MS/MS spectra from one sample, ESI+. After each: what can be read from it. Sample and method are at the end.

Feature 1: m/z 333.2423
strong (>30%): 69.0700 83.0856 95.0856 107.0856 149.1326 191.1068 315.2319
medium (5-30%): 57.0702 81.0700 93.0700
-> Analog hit: FA 20:3 | [M+H-H2O]+ | delta +43.9898 | +CO2. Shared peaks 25, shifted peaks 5. That gives C21H33O3+. Treat the relationship as a lead only. Eluted at 8.5 min.
Peaks: m/z 57.0702 C4H9+ | m/z 69.0700 C5H9+ | m/z 81.0700 C6H9+ | m/z 83.0856 C6H11+ | m/z 93.0700 C7H9+ | m/z 95.0856 C7H11+ | m/z 107.0856 C8H11+ | m/z 149.1326 C11H17+ (C10H16O3 lost) | m/z 191.1068 C12H15O2+ (C9H18O lost) | m/z 315.2319 C21H31O2+ (H2O lost)

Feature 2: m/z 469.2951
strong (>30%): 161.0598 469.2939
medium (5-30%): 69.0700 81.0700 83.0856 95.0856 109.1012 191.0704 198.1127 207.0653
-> Tentative composition C29H41O5+. Confidence 0.78. Eluted at 8.6 min.
Peaks: m/z 69.0700 C5H9+ | m/z 81.0700 C6H9+ | m/z 83.0856 C6H11+ | m/z 95.0856 C7H11+ | m/z 109.1012 C8H13+ | m/z 161.0598 C10H9O2+ | m/z 191.0704 C11H11O3+ | m/z 207.0653 C11H11O4+ | m/z 469.2939 C29H41O5+ precursor

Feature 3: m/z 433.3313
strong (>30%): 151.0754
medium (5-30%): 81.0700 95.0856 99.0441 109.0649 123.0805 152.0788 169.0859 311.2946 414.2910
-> Composition C27H45O4+; not identified further. Confidence 0.92. Eluted at 9.1 min.
Peaks: m/z 81.0700 C6H9+ | m/z 95.0856 C7H11+ | m/z 99.0441 C5H7O2+ | m/z 109.0649 C7H9O+ | m/z 123.0805 C8H11O+ | m/z 151.0754 C9H11O2+ | m/z 169.0859 C9H13O3+ | m/z 311.2946 C20H39O2+ (C7H6O2 lost)

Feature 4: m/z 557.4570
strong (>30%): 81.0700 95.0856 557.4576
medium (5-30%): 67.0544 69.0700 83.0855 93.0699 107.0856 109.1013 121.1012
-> Composition C36H61O4+; not identified further. Class: Fatty Acyls. Confidence 1.00. Eluted at 9.0 min.
Peaks: m/z 67.0544 C5H7+ | m/z 69.0700 C5H9+ | m/z 81.0700 C6H9+ | m/z 83.0855 C6H11+ | m/z 93.0699 C7H9+ | m/z 95.0856 C7H11+ | m/z 107.0856 C8H11+ | m/z 109.1013 C8H13+ | m/z 121.1012 C9H13+ | m/z 557.4576 C36H61O4+ precursor

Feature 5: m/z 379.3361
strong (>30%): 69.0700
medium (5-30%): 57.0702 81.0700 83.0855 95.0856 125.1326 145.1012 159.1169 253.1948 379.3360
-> Composition C28H43+; not identified further. Class: Steroids and steroid derivatives. Confidence 1.00. Eluted at 8.6 min.
Candidates, with the chance of each: Ergosterol, CC(C)C(C)C=CC(C)C1CCC2C3=CC=C4CC(O)CCC4(C)C3CCC21C as [M+H-H2O]+ (0.26) | CC(C)C(C)C=CC(C)C1CCC2C3C(O)C=C4CC(O)CCC4(C)C3CCC12C as [M+H-2H2O]+ (0.08) | CC1=C(C=CC2=CCCC3(C)C2CCC3C(C)C=CC(C)C(C)C)CC(O)CC1 as [M+H-H2O]+ (0.04) | ergosta-7,22-diene-3beta,6beta-diol, CC(C)C(C)C=CC(C)C1CCC2C3=CC(O)C4CC(O)CCC4(C)C3CCC21C as [M+H-2H2O]+ (0.03) | not listed (0.59)
Peaks: m/z 57.0702 C4H9+ | m/z 69.0700 C5H9+ | m/z 81.0700 C6H9+ | m/z 83.0855 C6H11+ | m/z 95.0856 C7H11+ | m/z 125.1326 C9H17+ | m/z 145.1012 C11H13+ | m/z 159.1169 C12H15+ | m/z 253.1948 C19H25+ (C9H18 lost) | m/z 379.3360 C28H43+ precursor

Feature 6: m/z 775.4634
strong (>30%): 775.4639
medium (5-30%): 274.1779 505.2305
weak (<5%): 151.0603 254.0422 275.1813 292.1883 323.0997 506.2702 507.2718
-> Not annotated. Eluted at 8.7 min.

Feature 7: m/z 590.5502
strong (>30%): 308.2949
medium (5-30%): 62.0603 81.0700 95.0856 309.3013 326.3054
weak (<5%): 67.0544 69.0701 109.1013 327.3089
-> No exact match. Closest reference: Cer 36:2;O2 ([M+H-H2O]+ 546.5245), shifted by +44.0262 (+C2H4O). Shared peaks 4, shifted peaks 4. Ion formula C38H72NO3+. The scaffold is a hypothesis. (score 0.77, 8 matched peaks). Eluted at 9.0 min.
Peaks: m/z 81.0700 C6H9+ | m/z 95.0856 C7H11+ | m/z 308.2949 C20H38NO+ | m/z 326.3054 C20H40NO2+

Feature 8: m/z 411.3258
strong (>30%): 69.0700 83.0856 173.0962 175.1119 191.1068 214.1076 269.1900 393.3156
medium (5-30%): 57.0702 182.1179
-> Composition C28H43O2+; not identified further. Confidence 0.98. Eluted at 8.5 min.
Peaks: m/z 57.0702 C4H9+ | m/z 69.0700 C5H9+ | m/z 83.0856 C6H11+ | m/z 173.0962 C12H13O+ | m/z 175.1119 C12H15O+ | m/z 191.1068 C12H15O2+ | m/z 269.1900 C19H25O+ (C9H18O lost) | m/z 393.3156 C28H41O+ (H2O lost)

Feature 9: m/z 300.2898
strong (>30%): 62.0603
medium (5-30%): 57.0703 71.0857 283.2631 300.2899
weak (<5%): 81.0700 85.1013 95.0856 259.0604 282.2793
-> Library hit: Palmitoylethanolamide; C18H37NO2; [M+H]+; N(CCO)C(=O)CCCCCCCCCCCCCCC. Branching and double-bond position are not determined by this spectrum. Class: Carboximidic acids and derivatives. Eluted at 9.2 min.
Peaks: m/z 57.0703 C4H9+ | m/z 62.0603 C2H8NO+ | m/z 71.0857 C5H11+ | m/z 81.0700 C6H9+ | m/z 85.1013 C6H13+ | m/z 95.0856 C7H11+ | m/z 282.2793 C18H36NO+ (H2O lost) | m/z 283.2631 C18H35O2+ (NH3 lost) | m/z 300.2899 C18H38NO2+ precursor

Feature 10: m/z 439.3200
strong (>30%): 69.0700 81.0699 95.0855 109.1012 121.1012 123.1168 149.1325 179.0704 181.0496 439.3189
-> Composition C29H43O3+; not identified further. Class: Prenol lipids. Confidence 1.00. Eluted at 8.7 min.
Peaks: m/z 69.0700 C5H9+ | m/z 81.0699 C6H9+ | m/z 95.0855 C7H11+ | m/z 109.1012 C8H13+ | m/z 121.1012 C9H13+ | m/z 123.1168 C9H15+ | m/z 149.1325 C11H17+ | m/z 179.0704 C10H11O3+ | m/z 439.3189 C29H43O3+ precursor

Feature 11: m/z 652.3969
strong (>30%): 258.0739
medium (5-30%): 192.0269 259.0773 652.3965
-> No annotation. Eluted at 8.5 min.

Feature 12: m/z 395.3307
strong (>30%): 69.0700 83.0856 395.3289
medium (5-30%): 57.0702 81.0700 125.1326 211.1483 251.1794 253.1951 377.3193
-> Ion C28H43O+, likely [M+H]+ of C28H42O; structure open. Class: Steroids and steroid derivatives. Confidence 0.77. Eluted at 9.0 min.
Candidates, with the chance of each: CC(C)C(C)C=CC(C)C1CC=C2C3=C(CCC21C)C1(C)CCC(O)CC1=CC3 as [M+H]+ (0.34) | Cerevisterol, CC(C)C(C)C=CC(C)C1CCC2C3=CC(O)C4(O)CC(O)CCC4(C)C3CCC21C as [M+H-2H2O]+ (0.14) | not listed (0.52)
Peaks: m/z 57.0702 C4H9+ | m/z 69.0700 C5H9+ | m/z 81.0700 C6H9+ | m/z 83.0856 C6H11+ | m/z 125.1326 C9H17+ | m/z 211.1483 C16H19+ (C12H24O lost) | m/z 251.1794 C19H23+ (C9H20O lost) | m/z 253.1951 C19H25+ (C9H18O lost) | m/z 377.3193 C28H41+ (H2O lost) | m/z 395.3289 C28H43O+ precursor

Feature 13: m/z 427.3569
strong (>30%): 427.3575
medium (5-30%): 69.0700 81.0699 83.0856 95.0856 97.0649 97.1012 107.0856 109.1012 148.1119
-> Ion C29H47O2+, likely [M+H]+ of C29H46O2; structure open. Class: Steroids and steroid derivatives. Confidence 0.91. Eluted at 9.0 min.
Peaks: m/z 69.0700 C5H9+ | m/z 81.0699 C6H9+ | m/z 83.0856 C6H11+ | m/z 95.0856 C7H11+ | m/z 97.0649 C6H9O+ | m/z 97.1012 C7H13+ | m/z 107.0856 C8H11+ | m/z 109.1012 C8H13+ | m/z 427.3575 C29H47O2+ precursor

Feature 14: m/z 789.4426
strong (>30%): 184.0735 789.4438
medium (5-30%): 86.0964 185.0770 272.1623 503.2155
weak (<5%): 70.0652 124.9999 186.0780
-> No annotation. Eluted at 8.8 min.

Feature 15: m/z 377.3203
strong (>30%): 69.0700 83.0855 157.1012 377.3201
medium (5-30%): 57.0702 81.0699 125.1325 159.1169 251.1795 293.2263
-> Composition C28H41+; not identified further. Confidence 0.99. Eluted at 8.9 min.
Peaks: m/z 57.0702 C4H9+ | m/z 69.0700 C5H9+ | m/z 81.0699 C6H9+ | m/z 83.0855 C6H11+ | m/z 125.1325 C9H17+ | m/z 157.1012 C12H13+ | m/z 159.1169 C12H15+ | m/z 251.1795 C19H23+ (C9H18 lost) | m/z 293.2263 C22H29+ (C6H12 lost) | m/z 377.3201 C28H41+ precursor

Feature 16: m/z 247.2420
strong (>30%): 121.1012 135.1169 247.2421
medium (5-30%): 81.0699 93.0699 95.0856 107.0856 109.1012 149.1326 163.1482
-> The ion is best explained as C18H31+. Eluted at 8.6 min.
Peaks: m/z 81.0699 C6H9+ (C12H22 lost) | m/z 93.0699 C7H9+ (C11H22 lost) | m/z 95.0856 C7H11+ (C11H20 lost) | m/z 107.0856 C8H11+ (C10H20 lost) | m/z 109.1012 C8H13+ (C10H18 lost) | m/z 121.1012 C9H13+ (C9H18 lost) | m/z 135.1169 C10H15+ (C8H16 lost) | m/z 149.1326 C11H17+ (C7H14 lost) | m/z 163.1482 C12H19+ (C6H12 lost) | m/z 247.2421 C18H31+ precursor

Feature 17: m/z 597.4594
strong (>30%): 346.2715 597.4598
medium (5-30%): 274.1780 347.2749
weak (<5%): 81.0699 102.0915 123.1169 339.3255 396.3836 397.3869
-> Unassigned. Eluted at 8.8 min.

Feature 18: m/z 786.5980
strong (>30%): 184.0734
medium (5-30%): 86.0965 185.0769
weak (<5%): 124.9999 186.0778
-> PC 36:2, C44H84NO8P, [M+H]+; phosphatidylcholine by its class-specific fragments. Eluted at 9.2 min.
Peaks: m/z 86.0965 C5H12N+ | m/z 124.9999 C2H6O4P+ | m/z 184.0734 C5H15NO4P+

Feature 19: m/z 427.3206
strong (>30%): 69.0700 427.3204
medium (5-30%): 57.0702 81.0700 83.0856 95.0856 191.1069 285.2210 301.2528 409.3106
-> Composition C28H43O3+; not identified further. Class: Steroids and steroid derivatives. Confidence 1.00. Eluted at 8.4 min.
Peaks: m/z 57.0702 C4H9+ | m/z 69.0700 C5H9+ | m/z 81.0700 C6H9+ | m/z 83.0856 C6H11+ | m/z 95.0856 C7H11+ | m/z 191.1069 C12H15O2+ | m/z 285.2210 C20H29O+ (C8H14O2 lost) | m/z 301.2528 C21H33O+ (C7H10O2 lost) | m/z 409.3106 C28H41O2+ (H2O lost) | m/z 427.3204 C28H43O3+ precursor

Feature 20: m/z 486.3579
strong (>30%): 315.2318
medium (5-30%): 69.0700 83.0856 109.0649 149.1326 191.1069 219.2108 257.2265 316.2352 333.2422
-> Precursor ion composition C30H48NO4+; no structure assigned. Eluted at 8.5 min.
Peaks: m/z 69.0700 C5H9+ | m/z 83.0856 C6H11+ | m/z 109.0649 C7H9O+ | m/z 149.1326 C11H17+ | m/z 191.1069 C12H15O2+ | m/z 219.2108 C16H27+ | m/z 257.2265 C19H29+ | m/z 315.2318 C21H31O2+ (C9H17NO2 lost) | m/z 333.2422 C21H33O3+ (C9H15NO lost)

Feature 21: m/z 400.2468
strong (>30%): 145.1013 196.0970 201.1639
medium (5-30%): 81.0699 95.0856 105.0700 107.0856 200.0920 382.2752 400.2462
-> Ion C24H34NO4+, likely [M+H]+ of C24H33NO4; structure open. Confidence 0.97. Eluted at 8.6 min.
Candidates for C24H33NO4 [M+H]+, with the chance of each: CC=CC=CC1C=CC2CC(C)CCC2C1(C)C(=O)C1C(=O)NC(C(C)O)C1=O (0.17) | CC=CC=CC1C=CC2CC(C)CCC2C1(C)C(=O)C1=C(O)C(CO)N(C)C1=O (in silico) (0.07) | not listed (0.76)
Peaks: m/z 81.0699 C6H9+ | m/z 95.0856 C7H11+ | m/z 105.0700 C8H9+ | m/z 107.0856 C8H11+ | m/z 145.1013 C11H13+ | m/z 196.0970 C10H14NO3+ | m/z 200.0920 C9H14NO4+ | m/z 201.1639 C15H21+ (C9H13NO4 lost) | m/z 400.2462 C24H34NO4+ precursor

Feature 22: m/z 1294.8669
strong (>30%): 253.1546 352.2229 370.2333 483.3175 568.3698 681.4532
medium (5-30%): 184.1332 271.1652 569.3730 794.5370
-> Unknown. Eluted at 8.6 min.

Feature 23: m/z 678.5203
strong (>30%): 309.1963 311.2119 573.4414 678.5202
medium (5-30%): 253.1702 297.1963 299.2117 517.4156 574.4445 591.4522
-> Not annotated. Eluted at 8.8 min.

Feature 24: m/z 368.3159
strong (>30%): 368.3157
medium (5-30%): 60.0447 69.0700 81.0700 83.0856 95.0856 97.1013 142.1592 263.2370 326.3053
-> Ion C22H42NO3+, likely [M+H]+ of C22H41NO3; structure open. Confidence 0.73. Eluted at 8.7 min.
Peaks: m/z 60.0447 C2H6NO+ | m/z 69.0700 C5H9+ | m/z 81.0700 C6H9+ | m/z 83.0856 C6H11+ | m/z 95.0856 C7H11+ | m/z 97.1013 C7H13+ | m/z 142.1592 C9H20N+ | m/z 263.2370 C18H31O+ (C4H11NO2 lost) | m/z 326.3053 C20H40NO2+ (C2H2O lost) | m/z 368.3157 C22H42NO3+ precursor

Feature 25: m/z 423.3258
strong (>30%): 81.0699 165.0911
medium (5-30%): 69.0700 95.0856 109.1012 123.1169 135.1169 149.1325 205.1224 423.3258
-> Composition C29H43O2+; not identified further. Class: Prenol lipids. Confidence 1.00. Eluted at 9.1 min.
Candidates, with the chance of each: Vatiquinone, CC(C)=CCCC(C)=CCCC(C)=CCCC(C)(O)CCC1=C(C)C(=O)C(C)=C(C)C1=O as [M+H-H2O]+ (0.30) | CC(C)=CCCC(C)=CC=CC(C)=CCCC1(C)CCc2c(C)c(O)c(C)c(C)c2O1 as [M+H]+ (0.10) | not listed (0.60)
Peaks: m/z 69.0700 C5H9+ | m/z 81.0699 C6H9+ | m/z 95.0856 C7H11+ | m/z 109.1012 C8H13+ | m/z 123.1169 C9H15+ | m/z 135.1169 C10H15+ | m/z 149.1325 C11H17+ | m/z 165.0911 C10H13O2+ | m/z 205.1224 C13H17O2+ | m/z 423.3258 C29H43O2+ precursor

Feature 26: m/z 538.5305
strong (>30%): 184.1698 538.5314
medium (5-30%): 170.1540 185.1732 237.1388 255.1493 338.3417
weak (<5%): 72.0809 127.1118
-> Ion C33H68N3O2+, likely [M+H]+ of C33H67N3O2; structure open. Class: Fatty Acyls. Confidence 0.94. Eluted at 8.6 min.
Candidates for C33H67N3O2 [M+H]+, with the chance of each: CCCCCCCCCCCCCCCCCC(=O)NCCCCNCCCNC(=O)CCCCCCC (in silico) (0.18) | not listed (0.82)
Peaks: m/z 72.0809 C4H10N+ | m/z 127.1118 C8H15O+ | m/z 170.1540 C10H20NO+ | m/z 184.1698 C11H22NO+ | m/z 338.3417 C22H44NO+ | m/z 538.5314 C33H68N3O2+ precursor

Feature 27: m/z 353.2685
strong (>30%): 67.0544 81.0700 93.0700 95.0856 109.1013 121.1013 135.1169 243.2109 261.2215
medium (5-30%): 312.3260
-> Composition C21H37O4+; not identified further. Class: Fatty Acyls. Confidence 1.00. Eluted at 8.9 min.
Peaks: m/z 67.0544 C5H7+ | m/z 81.0700 C6H9+ | m/z 93.0700 C7H9+ | m/z 95.0856 C7H11+ | m/z 109.1013 C8H13+ | m/z 121.1013 C9H13+ | m/z 135.1169 C10H15+ | m/z 243.2109 C18H27+ (C3H10O4 lost) | m/z 261.2215 C18H29O+ (C3H8O3 lost)

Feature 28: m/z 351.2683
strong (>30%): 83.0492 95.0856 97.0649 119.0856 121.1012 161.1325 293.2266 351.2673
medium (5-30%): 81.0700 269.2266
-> Composition C25H35O+; not identified further. Confidence 0.99. Eluted at 8.5 min.
Peaks: m/z 81.0700 C6H9+ | m/z 83.0492 C5H7O+ | m/z 95.0856 C7H11+ | m/z 97.0649 C6H9O+ | m/z 119.0856 C9H11+ | m/z 121.1012 C9H13+ | m/z 161.1325 C12H17+ (C13H18O lost) | m/z 269.2266 C20H29+ (C5H6O lost) | m/z 293.2266 C22H29+ (C3H6O lost) | m/z 351.2673 C25H35O+ precursor

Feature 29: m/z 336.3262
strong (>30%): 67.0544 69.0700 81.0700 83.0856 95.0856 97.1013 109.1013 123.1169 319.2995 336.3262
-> Ion C22H42NO+, likely [M+H]+ of C22H41NO; structure open. Confidence 0.93. Eluted at 8.8 min.
Peaks: m/z 67.0544 C5H7+ | m/z 69.0700 C5H9+ | m/z 81.0700 C6H9+ | m/z 83.0856 C6H11+ | m/z 95.0856 C7H11+ | m/z 97.1013 C7H13+ | m/z 109.1013 C8H13+ | m/z 123.1169 C9H15+ | m/z 319.2995 C22H39O+ (NH3 lost) | m/z 336.3262 C22H42NO+ precursor

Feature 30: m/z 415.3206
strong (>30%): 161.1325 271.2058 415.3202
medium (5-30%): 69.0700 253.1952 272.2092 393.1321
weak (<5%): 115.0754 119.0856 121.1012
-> Level 3: C27H42O3 | [M+H]+ | diosgenin or isomer | CC1CCC2(OC1)OC1CC3C4CC=C5CC(O)CCC5(C)C4CCC3(C)C1C2C. (Lipids and lipid-like molecules > Prenol lipids). Eluted at 8.7 min.
Peaks: m/z 115.0754 C6H11O2+ | m/z 119.0856 C9H11+ | m/z 121.1012 C9H13+ | m/z 161.1325 C12H17+ | m/z 253.1952 C19H25+ (C8H18O3 lost) | m/z 271.2058 C19H27O+ (C8H16O2 lost) | m/z 415.3202 C27H43O3+ precursor

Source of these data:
Study organism: Alternaria
Mass spectrometer: Q Exactive
Preparation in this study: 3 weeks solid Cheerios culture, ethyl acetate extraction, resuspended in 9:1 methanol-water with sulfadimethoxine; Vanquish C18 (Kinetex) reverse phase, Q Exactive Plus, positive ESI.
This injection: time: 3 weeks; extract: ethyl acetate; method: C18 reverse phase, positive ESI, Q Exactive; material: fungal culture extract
Project: Chemical and Genetic Fungal Diversity
Accession: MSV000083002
